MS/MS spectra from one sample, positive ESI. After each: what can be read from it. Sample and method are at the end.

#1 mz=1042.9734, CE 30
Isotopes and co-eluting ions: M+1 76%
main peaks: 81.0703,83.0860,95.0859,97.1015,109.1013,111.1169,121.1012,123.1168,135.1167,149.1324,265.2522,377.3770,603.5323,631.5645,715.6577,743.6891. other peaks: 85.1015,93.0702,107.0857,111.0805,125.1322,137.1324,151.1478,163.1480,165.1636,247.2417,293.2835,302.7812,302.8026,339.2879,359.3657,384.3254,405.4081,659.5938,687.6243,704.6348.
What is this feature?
Best ion formula, uncertain: C67H128NO6+. tR 22.7 min.

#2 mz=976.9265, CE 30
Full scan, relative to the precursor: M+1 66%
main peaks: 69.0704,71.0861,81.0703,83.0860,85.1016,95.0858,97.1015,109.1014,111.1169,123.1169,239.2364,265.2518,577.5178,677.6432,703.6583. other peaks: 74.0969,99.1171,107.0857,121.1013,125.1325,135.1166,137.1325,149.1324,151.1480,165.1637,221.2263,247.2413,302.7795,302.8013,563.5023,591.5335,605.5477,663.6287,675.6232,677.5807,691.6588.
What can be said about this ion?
Lipid: TG 59:1 (C62H118O6, [M+NH4]+). tR 22.7 min.

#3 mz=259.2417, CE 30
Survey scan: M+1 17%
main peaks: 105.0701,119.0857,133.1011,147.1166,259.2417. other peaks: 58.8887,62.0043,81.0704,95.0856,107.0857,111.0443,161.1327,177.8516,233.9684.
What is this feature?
Main product ions: 147.1166 C11H15+, 133.1011 C10H13+. Ion formula C19H31+; adduct and structure open. Confidence 1.00. tR 23.4 min.

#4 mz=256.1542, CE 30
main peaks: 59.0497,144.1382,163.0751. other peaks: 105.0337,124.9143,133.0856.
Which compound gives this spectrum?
Fragments: 163.0751 C10H11O2+, 133.0856 C6H13O3+, 105.0337 C7H5O+, 59.0497 C3H7O+. Ion formula C13H22NO4+; adduct and structure open. Class: Benzene and substituted derivatives. Confidence 1.00. tR 22.6 min.

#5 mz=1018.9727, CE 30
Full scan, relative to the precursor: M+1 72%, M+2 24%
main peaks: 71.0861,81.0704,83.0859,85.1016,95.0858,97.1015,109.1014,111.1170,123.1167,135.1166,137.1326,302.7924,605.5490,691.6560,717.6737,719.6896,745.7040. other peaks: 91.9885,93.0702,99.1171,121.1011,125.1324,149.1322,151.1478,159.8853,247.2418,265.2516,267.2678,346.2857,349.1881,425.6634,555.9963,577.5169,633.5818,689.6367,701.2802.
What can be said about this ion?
Assigned ions: 109.1014 C8H13+, 97.1015 C7H13+, 95.0858 C7H11+, 83.0859 C6H11+. [M+NH4]+ of TG 62:1, C65H124O6 (rule-based lipid annotation). tR 23.4 min.

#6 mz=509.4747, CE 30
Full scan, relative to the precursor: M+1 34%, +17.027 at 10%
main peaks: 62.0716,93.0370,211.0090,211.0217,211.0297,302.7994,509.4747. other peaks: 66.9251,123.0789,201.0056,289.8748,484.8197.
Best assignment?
Unknown. tR 23.2 min.

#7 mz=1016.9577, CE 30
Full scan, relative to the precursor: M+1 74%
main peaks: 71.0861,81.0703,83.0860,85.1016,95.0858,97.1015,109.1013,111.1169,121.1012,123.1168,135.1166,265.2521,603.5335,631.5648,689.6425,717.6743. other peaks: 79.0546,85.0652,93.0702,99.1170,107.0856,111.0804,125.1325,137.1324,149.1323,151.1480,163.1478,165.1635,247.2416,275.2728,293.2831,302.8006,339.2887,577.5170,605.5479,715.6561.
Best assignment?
Peaks explained: 135.1166 C10H15+, 109.1013 C8H13+, 97.1015 C7H13+, 95.0858 C7H11+, 83.0860 C6H11+, 81.0703 C6H9+. Level 3: TG 62:2 | C65H122O6 | [M+NH4]+. tR 22.8 min.

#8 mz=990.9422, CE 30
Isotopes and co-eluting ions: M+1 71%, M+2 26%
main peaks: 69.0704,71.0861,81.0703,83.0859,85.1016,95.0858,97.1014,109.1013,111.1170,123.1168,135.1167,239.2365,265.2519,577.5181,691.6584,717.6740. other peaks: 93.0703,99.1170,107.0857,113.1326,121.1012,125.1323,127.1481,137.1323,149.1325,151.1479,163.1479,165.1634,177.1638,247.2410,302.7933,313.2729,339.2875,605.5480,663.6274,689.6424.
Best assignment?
Fragment formulas: 97.1014 C7H13+, 95.0858 C7H11+. Level 3: TG 60:1 | C63H120O6 | [M+NH4]+. tR 22.9 min.

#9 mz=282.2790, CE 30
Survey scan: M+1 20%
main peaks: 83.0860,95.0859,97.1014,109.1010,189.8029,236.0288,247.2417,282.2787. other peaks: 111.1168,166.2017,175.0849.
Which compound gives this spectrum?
Peaks explained: 109.1010 C8H13+, 97.1014 C7H13+, 95.0859 C7H11+, 83.0860 C6H11+. Ion formula C18H36NO+; adduct and structure open. Confidence 0.96. tR 22.6 min.

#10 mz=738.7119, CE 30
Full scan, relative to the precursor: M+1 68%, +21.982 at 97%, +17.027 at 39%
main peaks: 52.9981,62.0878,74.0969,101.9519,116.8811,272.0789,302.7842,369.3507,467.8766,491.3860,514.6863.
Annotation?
Formula only (level 4): ion C50H92NO2+; adduct uncertain. tR 23.0 min.

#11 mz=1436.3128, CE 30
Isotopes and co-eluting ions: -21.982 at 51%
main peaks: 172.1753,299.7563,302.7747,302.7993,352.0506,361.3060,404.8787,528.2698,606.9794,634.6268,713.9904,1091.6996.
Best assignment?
No annotation. tR 22.8 min.

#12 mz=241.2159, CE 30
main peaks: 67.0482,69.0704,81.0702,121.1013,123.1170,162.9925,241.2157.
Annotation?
Main product ions: 123.1170 C9H15+, 121.1013 C9H13+, 81.0702 C6H9+, 69.0704 C5H9+. Ion formula C15H29O2+; adduct and structure open. Confidence 0.98. tR 23.1 min.

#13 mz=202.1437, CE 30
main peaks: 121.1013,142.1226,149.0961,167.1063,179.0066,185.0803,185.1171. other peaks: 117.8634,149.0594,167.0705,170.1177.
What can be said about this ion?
Peaks explained: 185.1171 C10H17O3+, 170.1177 C9H16NO2+, 167.1063 C10H15O2+, 149.0961 C10H13O+, 121.1013 C9H13+. Ion formula C10H20NO3+; adduct and structure open. Confidence 0.98. tR 23.1 min.

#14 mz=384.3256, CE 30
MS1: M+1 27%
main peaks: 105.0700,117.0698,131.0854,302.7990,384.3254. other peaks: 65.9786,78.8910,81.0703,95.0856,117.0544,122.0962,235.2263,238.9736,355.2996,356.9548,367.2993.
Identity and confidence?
Peaks explained: 355.2996 C25H39O+, 131.0854 C10H11+, 117.0698 C9H9+, 105.0700 C8H9+, 95.0856 C7H11+, 81.0703 C6H9+. Ion formula C26H42NO+; adduct and structure open. May be an in-source fragment. Confidence 0.99. tR 22.6 min.

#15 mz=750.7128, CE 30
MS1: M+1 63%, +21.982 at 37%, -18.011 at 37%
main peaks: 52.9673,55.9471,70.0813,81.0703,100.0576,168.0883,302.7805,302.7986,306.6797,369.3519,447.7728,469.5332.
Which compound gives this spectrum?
Lipid: CE 24:2 (C51H88O2, [M+NH4]+). The chain is known only by its carbons and double bonds. tR 22.6 min.

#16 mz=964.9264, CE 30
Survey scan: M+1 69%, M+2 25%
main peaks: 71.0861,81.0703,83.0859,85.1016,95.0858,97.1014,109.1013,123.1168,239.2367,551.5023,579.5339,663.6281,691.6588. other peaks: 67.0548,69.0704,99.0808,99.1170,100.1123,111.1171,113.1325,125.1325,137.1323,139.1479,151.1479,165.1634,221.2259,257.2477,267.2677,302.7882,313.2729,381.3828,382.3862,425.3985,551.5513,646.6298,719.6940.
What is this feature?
Peaks explained: 109.1013 C8H13+, 97.1014 C7H13+, 95.0858 C7H11+, 85.1016 C6H13+, 81.0703 C6H9+, 71.0861 C5H11+. triacylglycerol; TG 58:0; C61H118O6; [M+NH4]+. tR 23.0 min.

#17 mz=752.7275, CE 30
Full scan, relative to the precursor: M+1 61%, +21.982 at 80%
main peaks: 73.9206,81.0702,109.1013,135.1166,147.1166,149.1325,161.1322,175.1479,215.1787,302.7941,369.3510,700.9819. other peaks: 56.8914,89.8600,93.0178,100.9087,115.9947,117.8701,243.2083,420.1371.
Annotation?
Peaks explained: 175.1479 C13H19+, 161.1322 C12H17+, 149.1325 C11H17+, 147.1166 C11H15+, 135.1166 C10H15+, 109.1013 C8H13+. Fragments are those of a cholesteryl ester. Mass fits CE 24:1, C51H90O2, as [M+NH4]+. tR 23.5 min.

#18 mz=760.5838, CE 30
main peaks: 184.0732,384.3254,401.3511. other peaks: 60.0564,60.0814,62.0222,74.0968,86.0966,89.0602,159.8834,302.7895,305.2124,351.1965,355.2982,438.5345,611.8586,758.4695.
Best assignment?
Fragment formulas: 184.0732 C5H15NO4P+, 74.0968 C4H12N+. C42H83NO8P+; most likely C42H82NO8P as [M+H]+. No structure assigned. Confidence 0.93. tR 23.0 min.

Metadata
Acquired on: Thermo Q Exactive HF-X Orbitrap
Study design: Hep3B liver cells expressing wild type or I148M mutant PNPLA3 were grown with or without oleic acid to study effects on the cellular lipidome. The design crosses genotype with oleic acid supplementation, with three biological replicates and technical injections each.
Method: data-dependent MS2, positive mode
Run type: pooled QC
Sample metadata: chromatography: Reversed phase; Thermo Accucore C30 (150 x 2.1mm,2.6um); material: Hep3B Cells
Title: Hep3B PNPLA3 wild type and PNPLA3(I148M) lipidomics
Accession: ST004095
